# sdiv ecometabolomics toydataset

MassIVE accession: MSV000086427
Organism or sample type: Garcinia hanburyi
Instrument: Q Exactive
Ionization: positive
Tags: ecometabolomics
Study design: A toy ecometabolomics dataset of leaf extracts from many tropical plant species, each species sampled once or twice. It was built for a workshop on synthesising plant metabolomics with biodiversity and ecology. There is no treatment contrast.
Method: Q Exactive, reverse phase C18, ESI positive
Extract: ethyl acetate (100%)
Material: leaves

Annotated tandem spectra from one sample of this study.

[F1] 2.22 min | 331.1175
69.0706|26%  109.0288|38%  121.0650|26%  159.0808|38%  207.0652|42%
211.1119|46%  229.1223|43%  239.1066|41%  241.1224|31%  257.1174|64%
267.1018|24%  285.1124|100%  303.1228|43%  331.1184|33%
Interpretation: Peaks explained: 285.1124 C17H17O4+, 257.1174 C16H17O3+. Likely formula C18H18O6 ([M+H]+, ion C18H19O6+).
Candidates for C18H18O6 [M+H]+, with the chance of each: CC1=C2CCC(C)CC23C2C(=O)OC(=O)C2C1C1C(=O)OC(=O)C13 0.24; CCCC1C2=C(C(=O)OC2=O)C2C(CC)CC3=C(C(=O)OC3=O)C12 0.18; C=C1C#CC2=C(C)C(OC=O)C(O)C(OC(=O)C(C)=CCC1)C2=O 0.16; CC12CC3=C(CC4CCCCC4C=C1C(=O)OC2=O)C(=O)OC3=O 0.07; Samaderin A, CC1=CC(=O)C2(C)C1=CC(=O)C13COC4(C)C(OC(=O)C41)C(O)C23 0.05; other 0.30

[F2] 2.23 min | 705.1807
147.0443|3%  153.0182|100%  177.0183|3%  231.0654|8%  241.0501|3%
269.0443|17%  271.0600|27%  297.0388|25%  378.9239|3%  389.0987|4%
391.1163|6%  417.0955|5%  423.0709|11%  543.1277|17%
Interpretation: Likely formula C36H32O15 ([M+H]+, ion C36H33O15+). Likely class: Flavonoids.

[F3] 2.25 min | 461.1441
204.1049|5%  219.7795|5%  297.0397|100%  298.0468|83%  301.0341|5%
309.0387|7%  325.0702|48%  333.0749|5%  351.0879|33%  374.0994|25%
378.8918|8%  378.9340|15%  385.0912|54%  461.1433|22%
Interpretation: Formula C23H24O10 ([M+H]+), rings plus double bonds: 12. No structure assigned.

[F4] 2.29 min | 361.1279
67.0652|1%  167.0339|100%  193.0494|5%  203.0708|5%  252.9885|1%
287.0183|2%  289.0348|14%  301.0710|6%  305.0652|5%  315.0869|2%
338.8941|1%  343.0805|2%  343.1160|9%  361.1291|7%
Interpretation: Ion formula probably C19H21O7+.
Candidates for C19H20O7 [M+H]+, with the chance of each: COc1cc(O)c2c(c1)OC(c1c(OC)cc(OC)cc1OC)CC2=O 0.08; COc1cc(O)c2c(c1)OC(c1ccc(OC)c(OC)c1)C(OC)C2=O 0.05; COc1cc(C=CC(=O)c2c(O)cc(O)cc2OC)cc(OC)c1OC 0.03; other 0.84

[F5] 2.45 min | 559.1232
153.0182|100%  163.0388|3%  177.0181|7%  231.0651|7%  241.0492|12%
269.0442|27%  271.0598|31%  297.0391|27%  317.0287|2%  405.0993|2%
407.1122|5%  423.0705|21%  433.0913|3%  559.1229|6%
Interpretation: Ion formula C30H23O11+; adduct and structure open. Likely class: Flavonoids.

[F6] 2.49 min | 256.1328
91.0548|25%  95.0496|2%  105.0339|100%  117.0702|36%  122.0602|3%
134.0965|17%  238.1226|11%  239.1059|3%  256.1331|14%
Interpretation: Fragment formulas: 238.1226 C16H16NO+, 134.0965 C9H12N+, 117.0702 C9H9+, 105.0339 C7H5O+, 91.0548 C7H7+. Likely formula C16H17NO2 ([M+H]+, ion C16H18NO2+). Likely class: Benzene and substituted derivatives.
Candidates for C16H17NO2 [M+H]+, with the chance of each: N-Benzoyl-L-phenylalaninol, O=C(NC(CO)Cc1ccccc1)c1ccccc1 0.34; other 0.66

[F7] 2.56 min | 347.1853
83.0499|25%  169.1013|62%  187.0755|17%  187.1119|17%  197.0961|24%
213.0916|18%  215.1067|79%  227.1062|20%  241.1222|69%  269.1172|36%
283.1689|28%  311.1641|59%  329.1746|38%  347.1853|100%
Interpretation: Ion formula C20H27O5+; adduct and structure open.

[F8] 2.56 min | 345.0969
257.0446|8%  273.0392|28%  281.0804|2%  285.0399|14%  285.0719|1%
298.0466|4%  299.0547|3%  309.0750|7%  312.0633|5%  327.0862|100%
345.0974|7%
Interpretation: Likely formula C18H16O7 ([M+H]+, ion C18H17O7+). Likely class: Benzopyrans.
